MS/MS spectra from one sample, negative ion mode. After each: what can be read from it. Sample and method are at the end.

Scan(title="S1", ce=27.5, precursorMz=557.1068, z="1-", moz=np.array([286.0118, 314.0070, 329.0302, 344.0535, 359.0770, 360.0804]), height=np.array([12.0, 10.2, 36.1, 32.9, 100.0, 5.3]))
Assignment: C24H26ClO13-; most likely C24H26O13 as [M+Cl]-. No structure assigned.
Assigned peaks: 329.0302: C16H9O8-
Structure candidates for C24H26O13 [M+Cl]-, most likely first: COc1cc(OC)c(-c2coc3cc(OC4OC(CO)C(O)C(O)C4O)c(OC)c(O)c3c2=O)cc1O 25%; none of these 75%

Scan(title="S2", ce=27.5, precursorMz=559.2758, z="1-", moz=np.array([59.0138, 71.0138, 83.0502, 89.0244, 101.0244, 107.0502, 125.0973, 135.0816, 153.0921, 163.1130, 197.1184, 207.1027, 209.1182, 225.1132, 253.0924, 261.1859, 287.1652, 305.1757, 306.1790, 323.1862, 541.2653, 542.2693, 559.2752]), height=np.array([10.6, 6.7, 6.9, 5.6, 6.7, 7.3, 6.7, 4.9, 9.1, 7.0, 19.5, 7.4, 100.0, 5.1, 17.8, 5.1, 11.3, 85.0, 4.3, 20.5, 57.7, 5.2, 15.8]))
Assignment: Composition C27H43O12-; not identified further.
Assigned peaks: 559.2752: precursor; 541.2653: C27H41O11- loss of H2O; 323.1862: C18H27O5-; 305.1757: C18H25O4-; 287.1652: C18H23O3-; 261.1859: C17H25O2-; 225.1132: C12H17O4-; 209.1182: C12H17O3-; 207.1027: C12H15O3-; 197.1184: C11H17O3-; 163.1130: C11H15O-; 153.0921: C9H13O2-; 135.0816: C9H11O-; 125.0973: C8H13O-; 107.0502: C7H7O-; 101.0244: C4H5O3-; 89.0244: C3H5O3-; 83.0502: C5H7O-; 71.0138: C3H3O2-; 59.0138: C2H3O2-

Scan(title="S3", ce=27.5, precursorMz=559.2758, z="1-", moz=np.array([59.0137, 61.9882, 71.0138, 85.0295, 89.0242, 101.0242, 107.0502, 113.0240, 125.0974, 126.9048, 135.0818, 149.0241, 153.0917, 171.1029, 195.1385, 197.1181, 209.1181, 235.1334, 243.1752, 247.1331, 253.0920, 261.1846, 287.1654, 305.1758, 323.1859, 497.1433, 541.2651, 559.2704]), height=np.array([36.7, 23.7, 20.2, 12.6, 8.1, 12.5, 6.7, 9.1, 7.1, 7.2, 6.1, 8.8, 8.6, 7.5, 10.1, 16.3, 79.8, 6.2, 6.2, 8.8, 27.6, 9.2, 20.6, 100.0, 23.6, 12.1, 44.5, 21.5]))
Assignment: Composition C27H43O12-; not identified further.
Assigned peaks: 541.2651: C27H41O11- loss of H2O; 305.1758: C18H25O4-; 287.1654: C18H23O3-; 243.1752: C17H23O-; 209.1181: C12H17O3-; 197.1181: C11H17O3-; 171.1029: C9H15O3-; 153.0917: C9H13O2-; 149.0241: C8H5O3-; 135.0818: C9H11O-; 125.0974: C8H13O-; 113.0240: C5H5O3-; 107.0502: C7H7O-; 101.0242: C4H5O3-; 89.0242: C3H5O3-; 85.0295: C4H5O2-; 71.0138: C3H3O2-; 59.0137: C2H3O2-

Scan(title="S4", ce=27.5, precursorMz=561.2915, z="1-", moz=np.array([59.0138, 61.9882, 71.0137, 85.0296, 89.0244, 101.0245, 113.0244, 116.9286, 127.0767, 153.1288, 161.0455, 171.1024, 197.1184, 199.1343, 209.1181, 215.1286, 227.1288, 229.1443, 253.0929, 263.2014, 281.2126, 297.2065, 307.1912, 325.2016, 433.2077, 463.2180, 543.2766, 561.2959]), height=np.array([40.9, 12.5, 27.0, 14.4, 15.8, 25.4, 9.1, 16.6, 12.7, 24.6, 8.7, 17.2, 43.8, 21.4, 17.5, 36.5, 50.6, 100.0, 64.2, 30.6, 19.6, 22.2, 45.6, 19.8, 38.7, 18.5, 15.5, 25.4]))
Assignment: Composition C27H45O12-; not identified further.
Assigned peaks: 561.2959: precursor; 433.2077: C20H33O10- loss of C7H12O2; 281.2126: C17H29O3-; 263.2014: C17H27O2-; 253.0929: C9H17O8-; 229.1443: C12H21O4-; 227.1288: C12H19O4-; 215.1286: C11H19O4-; 209.1181: C12H17O3-; 199.1343: C11H19O3-; 197.1184: C11H17O3-; 171.1024: C9H15O3-; 161.0455: C6H9O5-; 153.1288: C10H17O-; 127.0767: C7H11O2-; 113.0244: C5H5O3-; 101.0245: C4H5O3-; 89.0244: C3H5O3-; 85.0296: C4H5O2-; 71.0137: C3H3O2-; 59.0138: C2H3O2-

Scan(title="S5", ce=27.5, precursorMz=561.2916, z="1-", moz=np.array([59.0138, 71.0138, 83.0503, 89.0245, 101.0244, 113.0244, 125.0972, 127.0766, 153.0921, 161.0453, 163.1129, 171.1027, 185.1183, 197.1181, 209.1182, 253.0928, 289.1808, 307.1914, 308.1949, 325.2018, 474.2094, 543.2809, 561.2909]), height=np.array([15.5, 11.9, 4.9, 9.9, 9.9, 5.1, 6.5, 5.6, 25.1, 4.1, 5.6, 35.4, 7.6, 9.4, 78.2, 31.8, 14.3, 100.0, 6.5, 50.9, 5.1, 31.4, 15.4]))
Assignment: Composition C27H45O12-; not identified further.
Assigned peaks: 561.2909: precursor; 543.2809: C27H43O11- loss of H2O; 325.2018: C18H29O5-; 307.1914: C18H27O4-; 289.1808: C18H25O3-; 253.0928: C9H17O8-; 209.1182: C12H17O3-; 197.1181: C11H17O3-; 185.1183: C10H17O3-; 171.1027: C9H15O3-; 163.1129: C11H15O-; 161.0453: C6H9O5-; 153.0921: C9H13O2-; 127.0766: C7H11O2-; 125.0972: C8H13O-; 113.0244: C5H5O3-; 101.0244: C4H5O3-; 89.0245: C3H5O3-; 83.0503: C5H7O-; 71.0138: C3H3O2-; 59.0138: C2H3O2-

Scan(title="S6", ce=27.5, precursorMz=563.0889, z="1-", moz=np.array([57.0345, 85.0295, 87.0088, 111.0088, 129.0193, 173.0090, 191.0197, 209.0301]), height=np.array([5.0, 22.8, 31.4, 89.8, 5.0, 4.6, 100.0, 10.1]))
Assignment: C21H23O18- fits the precursor and fragments; [M-H]- of C21H24O18. Structure not assigned.
Assigned peaks: 209.0301: C6H9O8-; 191.0197: C6H7O7-; 173.0090: C6H5O6-; 129.0193: C5H5O4-; 111.0088: C5H3O3-; 87.0088: C3H3O3-; 85.0295: C4H5O2-; 57.0345: C3H5O-

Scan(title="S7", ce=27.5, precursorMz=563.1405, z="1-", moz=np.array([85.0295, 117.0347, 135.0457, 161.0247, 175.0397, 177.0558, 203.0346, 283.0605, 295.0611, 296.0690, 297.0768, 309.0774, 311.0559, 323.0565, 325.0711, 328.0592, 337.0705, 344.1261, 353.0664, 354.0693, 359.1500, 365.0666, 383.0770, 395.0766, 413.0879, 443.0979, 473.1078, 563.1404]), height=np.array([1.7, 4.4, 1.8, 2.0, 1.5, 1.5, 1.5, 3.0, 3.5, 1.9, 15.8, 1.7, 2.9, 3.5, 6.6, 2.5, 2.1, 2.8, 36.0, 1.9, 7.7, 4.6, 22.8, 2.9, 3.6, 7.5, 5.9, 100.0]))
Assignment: [M-H]- of C26H28O14: O=c1cc(-c2ccc(O)cc2)oc2c(C3OC(CO)C(O)C(O)C3O)c(O)c(C3OC(CO)C(O)C3O)c(O)c12, or an isomer much like it.
Assigned peaks: 563.1404: precursor; 413.0879: C21H17O9- loss of C5H10O5; 383.0770: C20H15O8- loss of C6H12O6; 365.0666: C20H13O7- loss of C6H14O7; 359.1500: C20H23O6-; 353.0664: C19H13O7-; 323.0565: C18H11O6-; 311.0559: C17H11O6-; 309.0774: C18H13O5-; 297.0768: C17H13O5-; 295.0611: C17H11O5-; 203.0346: C11H7O4-; 177.0558: C10H9O3-; 175.0397: C10H7O3-; 161.0247: C9H5O3-; 135.0457: C8H7O2-; 117.0347: C8H5O-; 85.0295: C4H5O2-
Structure candidates for C26H28O14 [M-H]-, most likely first: Schaftoside, O=c1cc(-c2ccc(O)cc2)oc2c(C3OCC(O)C(O)C3O)c(O)c(C3OC(CO)C(O)C(O)C3O)c(O)c12 14%; Isoschaftoside, O=c1cc(-c2ccc(O)cc2)oc2c(C3OC(CO)C(O)C(O)C3O)c(O)c(C3OCC(O)C(O)C3O)c(O)c12 11%; Apigenin 6-C-glucoside 8-C-arabinoside, O=c1cc(-c2ccc(O)cc2)oc2c(C3OC(CO)C(O)C3O)c(O)c(C3OC(CO)C(O)C(O)C3O)c(O)c12 5%; O=c1cc(-c2ccc(O)cc2)oc2c(C3OC(CO)C(O)C(O)C3O)c(O)c(C3OC(CO)C(O)C3O)c(O)c12 3%; none of these 67%

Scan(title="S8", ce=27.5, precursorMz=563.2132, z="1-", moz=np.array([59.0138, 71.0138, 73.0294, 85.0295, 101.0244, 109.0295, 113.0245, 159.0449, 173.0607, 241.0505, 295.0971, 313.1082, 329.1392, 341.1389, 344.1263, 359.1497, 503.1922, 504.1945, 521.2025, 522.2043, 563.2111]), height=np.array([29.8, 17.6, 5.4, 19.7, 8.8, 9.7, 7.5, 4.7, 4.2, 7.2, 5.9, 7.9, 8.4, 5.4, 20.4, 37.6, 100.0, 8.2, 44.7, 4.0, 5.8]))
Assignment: Composition C28H35O12-; not identified further.
Assigned peaks: 563.2111: precursor; 521.2025: C26H33O11- loss of C2H2O; 503.1922: C26H31O10- loss of C2H4O2; 359.1497: C20H23O6-; 344.1263: C19H20O6-•; 329.1392: C19H21O5-; 313.1082: C18H17O5-; 241.0505: C14H9O4-; 173.0607: C11H9O2-; 159.0449: C10H7O2-; 113.0245: C5H5O3-; 109.0295: C6H5O2-; 101.0244: C4H5O3-; 85.0295: C4H5O2-; 73.0294: C3H5O2-; 71.0138: C3H3O2-; 59.0138: C2H3O2-

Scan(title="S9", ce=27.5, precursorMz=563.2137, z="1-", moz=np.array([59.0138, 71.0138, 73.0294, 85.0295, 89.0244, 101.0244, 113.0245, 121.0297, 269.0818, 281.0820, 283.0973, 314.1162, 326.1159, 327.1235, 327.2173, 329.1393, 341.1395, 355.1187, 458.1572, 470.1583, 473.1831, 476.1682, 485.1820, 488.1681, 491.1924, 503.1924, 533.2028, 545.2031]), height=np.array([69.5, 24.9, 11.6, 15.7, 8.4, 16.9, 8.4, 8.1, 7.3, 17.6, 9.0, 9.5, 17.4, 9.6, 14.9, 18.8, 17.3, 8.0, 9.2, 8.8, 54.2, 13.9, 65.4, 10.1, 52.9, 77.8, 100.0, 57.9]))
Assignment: Composition C28H35O12-; not identified further.
Assigned peaks: 545.2031: C28H33O11- loss of H2O; 533.2028: C27H33O11- loss of CH2O; 503.1924: C26H31O10- loss of C2H4O2; 491.1924: C25H31O10- loss of C3H4O2; 485.1820: C26H29O9- loss of C2H6O3; 473.1831: C25H29O9- loss of C3H6O3; 355.1187: C20H19O6-; 341.1395: C20H21O5-; 329.1393: C19H21O5-; 326.1159: C19H18O5-•; 283.0973: C17H15O4-; 281.0820: C17H13O4-; 269.0818: C16H13O4-; 121.0297: C7H5O2-; 113.0245: C5H5O3-; 101.0244: C4H5O3-; 89.0244: C3H5O3-; 85.0295: C4H5O2-; 73.0294: C3H5O2-; 71.0138: C3H3O2-; 59.0138: C2H3O2-

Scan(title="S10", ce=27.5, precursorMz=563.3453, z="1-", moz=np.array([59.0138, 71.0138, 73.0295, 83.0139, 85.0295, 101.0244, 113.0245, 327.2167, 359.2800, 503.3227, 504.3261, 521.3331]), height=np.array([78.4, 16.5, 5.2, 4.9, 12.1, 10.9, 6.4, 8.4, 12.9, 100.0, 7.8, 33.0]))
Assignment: Composition C28H51O11-; not identified further.
Assigned peaks: 521.3331: C26H49O10- loss of C2H2O; 503.3227: C26H47O9- loss of C2H4O2; 359.2800: C20H39O5-; 113.0245: C5H5O3-; 101.0244: C4H5O3-; 85.0295: C4H5O2-; 83.0139: C4H3O2-; 73.0295: C3H5O2-; 71.0138: C3H3O2-; 59.0138: C2H3O2-

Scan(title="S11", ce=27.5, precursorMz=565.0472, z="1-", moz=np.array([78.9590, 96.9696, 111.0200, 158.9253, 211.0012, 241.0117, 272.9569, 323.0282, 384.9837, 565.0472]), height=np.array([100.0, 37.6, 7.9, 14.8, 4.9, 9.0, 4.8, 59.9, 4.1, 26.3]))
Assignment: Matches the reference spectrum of Uridine diphosphate glucose. Formula C15H24N2O17P2, ion [M-H]-, structure O=c1ccn(C2OC(COP(=O)(O)OP(=O)(O)OC3OC(CO)C(O)C(O)C3O)C(O)C2O)c(=O)[nH]1. A positional isomer or stereoisomer could give the same spectrum.
Assigned peaks: 565.0472: precursor; 323.0282: C13H9NO9-•; 211.0012: C5H8O7P-; 111.0200: C4H3N2O2-; 96.9696: H2O4P-; 78.9590: O3P-

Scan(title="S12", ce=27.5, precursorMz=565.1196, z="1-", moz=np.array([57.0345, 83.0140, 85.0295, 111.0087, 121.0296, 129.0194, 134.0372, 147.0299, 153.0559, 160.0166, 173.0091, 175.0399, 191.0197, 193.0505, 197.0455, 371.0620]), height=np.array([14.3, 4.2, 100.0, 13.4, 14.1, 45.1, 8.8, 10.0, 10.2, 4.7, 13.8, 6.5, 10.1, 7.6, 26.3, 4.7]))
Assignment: C25H25O15-; most likely C25H26O15 as [M-H]-. No structure assigned.
Assigned peaks: 371.0620: C15H15O11- loss of C10H10O4; 197.0455: C9H9O5-; 193.0505: C10H9O4-; 191.0197: C6H7O7-; 175.0399: C10H7O3-; 173.0091: C6H5O6-; 153.0559: C8H9O3-; 147.0299: C5H7O5-; 129.0194: C5H5O4-; 121.0296: C7H5O2-; 111.0087: C5H3O3-; 85.0295: C4H5O2-; 83.0140: C4H3O2-; 57.0345: C3H5O-
Structure candidates for C25H26O15 [M-H]-, most likely first: COc1cc(C=CC(=O)OC(C(=O)O)C(O)C(O)C(OC(=O)c2cc(OC)c(O)c(OC)c2)C(=O)O)ccc1O (in silico) 9%; COc1cc(C=CC(=O)OC(C(O)C(=O)O)C(O)C(OC(=O)c2cc(OC)c(O)c(OC)c2)C(=O)O)ccc1O (in silico) 4%; COc1cc(C=CC(=O)OC(C(OC(=O)c2cc(OC)c(O)c(OC)c2)C(=O)O)C(O)C(O)C(=O)O)ccc1O (in silico) 3%; none of these 84%

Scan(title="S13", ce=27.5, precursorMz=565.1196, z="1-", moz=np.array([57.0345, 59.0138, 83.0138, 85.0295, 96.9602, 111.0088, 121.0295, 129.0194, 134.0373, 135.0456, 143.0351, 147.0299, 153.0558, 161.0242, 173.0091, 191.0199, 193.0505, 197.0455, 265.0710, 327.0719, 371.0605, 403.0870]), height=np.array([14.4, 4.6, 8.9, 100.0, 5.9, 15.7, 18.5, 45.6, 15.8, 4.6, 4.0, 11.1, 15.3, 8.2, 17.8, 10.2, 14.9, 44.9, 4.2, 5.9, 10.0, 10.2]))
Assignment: C25H25O15-; most likely C25H26O15 as [M-H]-. No structure assigned.
Assigned peaks: 327.0719: C14H15O9-; 197.0455: C9H9O5-; 193.0505: C10H9O4-; 191.0199: C6H7O7-; 173.0091: C6H5O6-; 161.0242: C9H5O3-; 153.0558: C8H9O3-; 147.0299: C5H7O5-; 143.0351: C6H7O4-; 135.0456: C8H7O2-; 134.0373: C8H6O2-•; 129.0194: C5H5O4-; 121.0295: C7H5O2-; 111.0088: C5H3O3-; 85.0295: C4H5O2-; 83.0138: C4H3O2-; 59.0138: C2H3O2-; 57.0345: C3H5O-
Structure candidates for C25H26O15 [M-H]-, most likely first: COc1cc(C=CC(=O)OC(C(=O)O)C(O)C(O)C(OC(=O)c2cc(OC)c(O)c(OC)c2)C(=O)O)ccc1O (in silico) 9%; COc1cc(C=CC(=O)OC(C(O)C(=O)O)C(O)C(OC(=O)c2cc(OC)c(O)c(OC)c2)C(=O)O)ccc1O (in silico) 4%; COc1cc(C=CC(=O)OC(C(OC(=O)c2cc(OC)c(O)c(OC)c2)C(=O)O)C(O)C(O)C(=O)O)ccc1O (in silico) 3%; none of these 84%

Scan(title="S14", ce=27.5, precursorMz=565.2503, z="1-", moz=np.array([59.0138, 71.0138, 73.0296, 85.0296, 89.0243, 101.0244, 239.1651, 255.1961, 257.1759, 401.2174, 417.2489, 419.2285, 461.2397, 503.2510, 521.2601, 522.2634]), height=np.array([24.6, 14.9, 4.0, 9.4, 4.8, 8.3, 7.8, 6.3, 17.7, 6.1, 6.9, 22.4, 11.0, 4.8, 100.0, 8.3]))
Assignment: C25H41O14-; most likely C25H42O14 as [M-H]-. No structure assigned.
Assigned peaks: 521.2601: C24H41O12- loss of CO2; 503.2510: C24H39O11- loss of CH2O3; 461.2397: C22H37O10- loss of C3H4O4; 419.2285: C20H35O9- loss of C5H6O5; 257.1759: C14H25O4-; 239.1651: C14H23O3-; 101.0244: C4H5O3-; 89.0243: C3H5O3-; 85.0296: C4H5O2-; 73.0296: C3H5O2-; 71.0138: C3H3O2-; 59.0138: C2H3O2-

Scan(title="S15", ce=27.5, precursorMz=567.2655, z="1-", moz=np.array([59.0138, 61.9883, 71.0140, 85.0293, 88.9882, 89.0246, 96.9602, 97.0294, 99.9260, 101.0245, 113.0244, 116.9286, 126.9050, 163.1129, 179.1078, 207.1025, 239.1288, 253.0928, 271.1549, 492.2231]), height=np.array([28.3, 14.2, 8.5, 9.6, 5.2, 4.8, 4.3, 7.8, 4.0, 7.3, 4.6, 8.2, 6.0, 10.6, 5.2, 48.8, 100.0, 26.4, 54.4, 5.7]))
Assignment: Ion formula probably C25H43O14-.
Assigned peaks: 271.1549: C14H23O5-; 253.0928: C9H17O8-; 239.1288: C13H19O4-; 207.1025: C12H15O3-; 179.1078: C11H15O2-; 163.1129: C11H15O-; 113.0244: C5H5O3-; 101.0245: C4H5O3-; 97.0294: C5H5O2-; 89.0246: C3H5O3-; 88.9882: C2HO4-; 85.0293: C4H5O2-; 71.0140: C3H3O2-; 59.0138: C2H3O2-

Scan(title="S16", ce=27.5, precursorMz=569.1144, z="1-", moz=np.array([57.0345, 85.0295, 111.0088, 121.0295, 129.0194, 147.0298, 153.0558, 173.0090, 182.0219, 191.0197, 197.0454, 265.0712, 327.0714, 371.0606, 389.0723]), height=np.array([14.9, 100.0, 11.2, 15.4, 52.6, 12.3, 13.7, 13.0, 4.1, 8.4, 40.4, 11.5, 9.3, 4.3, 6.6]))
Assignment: C24H25O16-; most likely C24H26O16 as [M-H]-. No structure assigned.
Assigned peaks: 389.0723: C15H17O12- loss of C9H8O4; 197.0454: C9H9O5-; 191.0197: C6H7O7-; 173.0090: C6H5O6-; 153.0558: C8H9O3-; 147.0298: C5H7O5-; 129.0194: C5H5O4-; 121.0295: C7H5O2-; 111.0088: C5H3O3-; 85.0295: C4H5O2-; 57.0345: C3H5O-
Structure candidates for C24H26O16 [M-H]-, most likely first: COc1cc(C(=O)OC(C(=O)O)C(O)C(O)C(OC(=O)c2cc(OC)c(O)c(OC)c2)C(=O)O)cc(OC)c1O (in silico) 15%; none of these 85%

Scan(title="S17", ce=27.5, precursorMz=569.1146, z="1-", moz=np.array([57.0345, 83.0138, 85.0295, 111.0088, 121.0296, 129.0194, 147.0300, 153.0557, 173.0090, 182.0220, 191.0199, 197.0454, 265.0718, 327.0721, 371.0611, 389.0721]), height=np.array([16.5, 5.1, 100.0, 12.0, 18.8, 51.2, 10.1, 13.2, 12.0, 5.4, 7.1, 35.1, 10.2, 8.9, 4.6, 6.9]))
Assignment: C24H25O16-; most likely C24H26O16 as [M-H]-. No structure assigned.
Assigned peaks: 327.0721: C14H15O9-; 265.0718: C13H13O6-; 197.0454: C9H9O5-; 191.0199: C6H7O7-; 173.0090: C6H5O6-; 153.0557: C8H9O3-; 147.0300: C5H7O5-; 129.0194: C5H5O4-; 121.0296: C7H5O2-; 111.0088: C5H3O3-; 85.0295: C4H5O2-; 83.0138: C4H3O2-; 57.0345: C3H5O-
Structure candidates for C24H26O16 [M-H]-, most likely first: COc1cc(C(=O)OC(C(=O)O)C(O)C(O)C(OC(=O)c2cc(OC)c(O)c(OC)c2)C(=O)O)cc(OC)c1O (in silico) 15%; none of these 85%

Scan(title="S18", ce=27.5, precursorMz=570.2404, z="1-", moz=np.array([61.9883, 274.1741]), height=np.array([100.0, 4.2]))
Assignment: Precursor ion composition C23H40NO15-; no structure assigned.

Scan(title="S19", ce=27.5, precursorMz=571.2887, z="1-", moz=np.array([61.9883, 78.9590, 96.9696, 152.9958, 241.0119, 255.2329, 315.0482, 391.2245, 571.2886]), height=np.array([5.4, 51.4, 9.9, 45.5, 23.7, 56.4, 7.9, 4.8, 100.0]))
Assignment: Level 3: LPI 16:0 | C25H49O12P | [M-H]-.
Assigned peaks: 571.2886: precursor; 255.2329: C16H31O2-; 241.0119: C6H10O8P-; 152.9958: C3H6O5P-; 96.9696: H2O4P-; 78.9590: O3P-

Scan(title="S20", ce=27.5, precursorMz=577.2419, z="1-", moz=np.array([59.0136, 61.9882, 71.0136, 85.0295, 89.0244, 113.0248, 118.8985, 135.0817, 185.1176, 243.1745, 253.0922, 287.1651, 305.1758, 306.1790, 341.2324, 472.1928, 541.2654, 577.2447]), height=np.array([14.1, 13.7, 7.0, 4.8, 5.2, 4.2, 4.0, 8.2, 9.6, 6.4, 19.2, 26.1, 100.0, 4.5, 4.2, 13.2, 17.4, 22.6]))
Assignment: Composition C27H42ClO11-; not identified further.
Assigned peaks: 577.2447: precursor; 541.2654: C27H41O11- loss of HCl; 305.1758: C18H25O4-; 287.1651: C18H23O3-; 135.0817: C9H11O-; 113.0248: C5H5O3-; 89.0244: C3H5O3-; 85.0295: C4H5O2-; 71.0136: C3H3O2-; 59.0136: C2H3O2-

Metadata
Source given for the study: Begonia cucullata
MS platform: Q Exactive
Dataset: Reference metabolome of Begonia cucullata, several tissues, redundant spectra removed
